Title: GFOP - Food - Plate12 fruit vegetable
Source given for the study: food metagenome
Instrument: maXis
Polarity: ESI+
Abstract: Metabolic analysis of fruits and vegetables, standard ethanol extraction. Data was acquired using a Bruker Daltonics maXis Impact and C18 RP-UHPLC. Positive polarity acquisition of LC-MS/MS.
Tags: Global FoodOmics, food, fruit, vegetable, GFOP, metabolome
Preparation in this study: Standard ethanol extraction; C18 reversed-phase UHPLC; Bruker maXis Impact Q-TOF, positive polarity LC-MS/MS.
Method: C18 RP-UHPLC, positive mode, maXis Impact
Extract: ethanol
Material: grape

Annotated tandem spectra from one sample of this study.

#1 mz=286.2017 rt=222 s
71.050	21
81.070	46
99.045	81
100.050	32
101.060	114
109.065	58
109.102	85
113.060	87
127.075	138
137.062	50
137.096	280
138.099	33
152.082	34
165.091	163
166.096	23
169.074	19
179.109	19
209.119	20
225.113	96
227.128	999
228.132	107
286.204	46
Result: Composition C15H28NO4+; not identified further.
Peak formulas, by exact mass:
  m/z 286.204 precursor
  m/z 227.128 C12H19O4+ loss of C3H9N
  m/z 137.096 C9H13O+
  m/z 127.075 C7H11O2+
  m/z 113.060 C6H9O2+
  m/z 109.102 C8H13+
  m/z 109.065 C7H9O+
  m/z 101.060 C5H9O2+
  m/z 99.045 C5H7O2+
  m/z 81.070 C6H9+

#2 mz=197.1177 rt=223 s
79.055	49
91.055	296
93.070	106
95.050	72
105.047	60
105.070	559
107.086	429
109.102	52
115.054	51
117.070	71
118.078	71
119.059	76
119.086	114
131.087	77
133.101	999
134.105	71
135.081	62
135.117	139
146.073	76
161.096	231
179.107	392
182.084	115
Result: Neutral formula C11H16O3 ([M+H]+); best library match Loliolide, SMILES CC1(C)CC(O)CC2(C)OC(=O)C=C12.
Peak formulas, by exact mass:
  m/z 179.107 C11H15O2+ loss of H2O
  m/z 161.096 C11H13O+ loss of 2 H2O
  m/z 135.117 C10H15+ loss of CH2O3
  m/z 135.081 C9H11O+ loss of C2H6O2
  m/z 133.101 C10H13+ loss of CH2O2 + H2O
  m/z 131.087 C10H11+ loss of CH6O3
  m/z 119.086 C9H11+ loss of C2H6O3
  m/z 117.070 C9H9+ loss of C2H8O3
  m/z 115.054 C9H7+ loss of C2H10O3
  m/z 109.102 C8H13+ loss of C3H4O3
  m/z 107.086 C8H11+ loss of C3H6O3
  m/z 105.070 C8H9+ loss of C3H8O3
  m/z 95.050 C6H7O+
  m/z 93.070 C7H9+
  m/z 91.055 C7H7+
  m/z 79.055 C6H7+

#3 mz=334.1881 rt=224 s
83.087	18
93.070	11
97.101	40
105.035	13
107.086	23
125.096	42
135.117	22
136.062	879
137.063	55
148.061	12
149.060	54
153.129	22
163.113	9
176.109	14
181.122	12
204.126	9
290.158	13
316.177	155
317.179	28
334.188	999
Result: C16H24N5O3+; most likely C16H23N5O3 as [M+H]+. No structure assigned.
Possible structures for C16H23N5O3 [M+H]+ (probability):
  0.18 O=C(O)CCCCCCCCCC(=O)Nc1ncnc2nc[nH]c12 (in silico)
  0.82 not listed
Peak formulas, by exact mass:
  m/z 334.188 precursor
  m/z 316.177 C16H22N5O2+ loss of H2O
  m/z 149.060 C9H9O2+
  m/z 136.062 C5H6N5+
  m/z 125.096 C8H13O+
  m/z 97.101 C7H13+

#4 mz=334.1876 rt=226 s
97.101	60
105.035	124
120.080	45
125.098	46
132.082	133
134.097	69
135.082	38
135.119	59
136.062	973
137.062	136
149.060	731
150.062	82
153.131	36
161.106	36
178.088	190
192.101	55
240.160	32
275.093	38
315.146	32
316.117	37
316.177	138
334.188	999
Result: C16H24N5O3+; most likely C16H23N5O3 as [M+H]+. No structure assigned.
Possible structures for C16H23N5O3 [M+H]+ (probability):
  0.18 O=C(O)CCCCCCCCCC(=O)Nc1ncnc2nc[nH]c12 (in silico)
  0.82 not listed
Peak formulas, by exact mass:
  m/z 334.188 precursor
  m/z 316.177 C16H22N5O2+ loss of H2O
  m/z 178.088 C10H12NO2+
  m/z 149.060 C9H9O2+
  m/z 136.062 C5H6N5+
  m/z 134.097 C9H12N+
  m/z 120.080 C8H10N+
  m/z 105.035 C7H5O+
  m/z 97.101 C7H13+

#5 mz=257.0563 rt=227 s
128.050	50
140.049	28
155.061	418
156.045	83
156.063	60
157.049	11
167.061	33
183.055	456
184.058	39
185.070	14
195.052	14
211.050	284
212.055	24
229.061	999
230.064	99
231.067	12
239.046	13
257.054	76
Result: C13H9N2O4+; most likely C13H8N2O4 as [M+H]+. No structure assigned.
Possible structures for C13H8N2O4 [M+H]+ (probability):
  0.12 9H-pyrido[3,4-b]indole-1,3-dicarboxylic acid, O=C(O)c1cc2c([nH]c3ccccc32)c(C(=O)O)n1 (in silico)
  0.10 Phenacein, O=C(O)c1cc(=O)cc2[nH]c3c(O)cccc3nc1-2
  0.78 not listed
Peak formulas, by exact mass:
  m/z 257.054 precursor
  m/z 229.061 C12H9N2O3+ loss of CO
  m/z 211.050 C12H7N2O2+ loss of CH2O2
  m/z 183.055 C11H7N2O+ loss of C2H2O3
  m/z 156.045 C10H6NO+
  m/z 155.061 C10H7N2+
  m/z 128.050 C9H6N+

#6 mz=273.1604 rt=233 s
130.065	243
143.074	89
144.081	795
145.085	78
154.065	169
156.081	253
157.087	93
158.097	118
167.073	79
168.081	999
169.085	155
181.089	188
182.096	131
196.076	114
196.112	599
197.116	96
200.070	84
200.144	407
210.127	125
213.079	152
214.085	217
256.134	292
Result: C16H21N2O2+; most likely C16H20N2O2 as [M+H]+. No structure assigned.
Possible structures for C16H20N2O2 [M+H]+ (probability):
  0.25 CC(C)CC1NC(C(=O)O)Cc2c1[nH]c1ccccc21
  0.06 CCCCC1NC(C(=O)O)Cc2c1[nH]c1ccccc21
  0.04 CC(C)=CCc1[nH]c2ccccc2c1CC(N)C(=O)O
  0.65 not listed
Peak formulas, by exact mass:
  m/z 256.134 C16H18NO2+ loss of NH3
  m/z 213.079 C13H11NO2+•
  m/z 210.127 C15H16N+ loss of CH5NO2
  m/z 200.144 C14H18N+ loss of C2H3NO2
  m/z 200.070 C12H10NO2+ loss of C4H11N
  m/z 196.112 C14H14N+ loss of C2H7NO2
  m/z 196.076 C13H10NO+ loss of C3H11NO
  m/z 182.096 C13H12N+ loss of C3H9NO2
  m/z 181.089 C13H11N+•
  m/z 168.081 C12H10N+
  m/z 158.097 C11H12N+
  m/z 156.081 C11H10N+
  m/z 154.065 C11H8N+
  m/z 144.081 C10H10N+
  m/z 130.065 C9H8N+

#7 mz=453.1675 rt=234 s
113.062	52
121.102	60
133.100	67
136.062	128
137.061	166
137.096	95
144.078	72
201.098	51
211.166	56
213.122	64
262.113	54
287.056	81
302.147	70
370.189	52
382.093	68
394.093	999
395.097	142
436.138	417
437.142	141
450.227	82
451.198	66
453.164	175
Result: Unknown.

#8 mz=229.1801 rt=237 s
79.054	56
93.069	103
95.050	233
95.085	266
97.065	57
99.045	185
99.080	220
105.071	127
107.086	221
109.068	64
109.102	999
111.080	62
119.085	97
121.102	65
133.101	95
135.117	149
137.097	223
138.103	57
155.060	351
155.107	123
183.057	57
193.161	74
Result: C13H25O3+; most likely C13H24O3 as [M+H]+. No structure assigned.
Peak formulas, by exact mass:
  m/z 155.107 C9H15O2+ loss of C4H10O
  m/z 135.117 C10H15+ loss of C3H10O3
  m/z 133.101 C10H13+ loss of C3H12O3
  m/z 121.102 C9H13+
  m/z 111.080 C7H11O+
  m/z 109.102 C8H13+
  m/z 107.086 C8H11+
  m/z 105.071 C8H9+
  m/z 99.080 C6H11O+
  m/z 97.065 C6H9O+
  m/z 95.085 C7H11+
  m/z 95.050 C6H7O+
  m/z 93.069 C7H9+
  m/z 79.054 C6H7+

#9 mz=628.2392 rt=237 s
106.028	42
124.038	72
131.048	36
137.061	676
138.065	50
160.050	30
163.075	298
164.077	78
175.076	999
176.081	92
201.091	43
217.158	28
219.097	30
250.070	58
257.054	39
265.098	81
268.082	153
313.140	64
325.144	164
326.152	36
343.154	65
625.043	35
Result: Composition C32H38NO12+; not identified further.
Peak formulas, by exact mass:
  m/z 343.154 C20H23O5+
  m/z 325.144 C20H21O4+
  m/z 268.082 C12H14NO6+
  m/z 201.091 C13H13O2+
  m/z 175.076 C11H11O2+
  m/z 163.075 C10H11O2+
  m/z 137.061 C8H9O2+

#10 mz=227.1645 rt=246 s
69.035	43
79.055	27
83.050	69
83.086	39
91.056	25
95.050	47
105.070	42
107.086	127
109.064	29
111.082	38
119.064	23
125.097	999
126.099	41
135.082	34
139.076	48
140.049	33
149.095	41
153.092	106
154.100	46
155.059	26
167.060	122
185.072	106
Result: C13H23O3+; most likely C13H22O3 as [M+H]+. No structure assigned.
Peak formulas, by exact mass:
  m/z 153.092 C9H13O2+ loss of C4H10O
  m/z 139.076 C8H11O2+ loss of C5H12O
  m/z 125.097 C8H13O+
  m/z 107.086 C8H11+
  m/z 105.070 C8H9+
  m/z 95.050 C6H7O+
  m/z 83.050 C5H7O+

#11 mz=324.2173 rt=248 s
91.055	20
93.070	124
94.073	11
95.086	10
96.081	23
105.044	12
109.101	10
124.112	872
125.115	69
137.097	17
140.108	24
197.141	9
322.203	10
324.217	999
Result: C18H30NO4+; most likely C18H29NO4 as [M+H]+. No structure assigned.
Possible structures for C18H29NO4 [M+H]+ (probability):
  0.24 CN1C2CCC1CC(OC(=O)C1C(O)C(O)C3CC1C3(C)C)C2
  0.76 not listed
Peak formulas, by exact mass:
  m/z 324.217 precursor
  m/z 124.112 C8H14N+
  m/z 93.070 C7H9+

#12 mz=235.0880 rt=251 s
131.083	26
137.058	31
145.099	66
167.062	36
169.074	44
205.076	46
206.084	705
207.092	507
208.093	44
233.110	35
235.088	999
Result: C15H11N2O+; most likely C15H10N2O as [M+H]+. No structure assigned.
Peak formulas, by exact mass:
  m/z 235.088 precursor
  m/z 207.092 C14H11N2+ loss of CO
  m/z 206.084 C14H10N2+•
  m/z 205.076 C14H9N2+ loss of CH2O
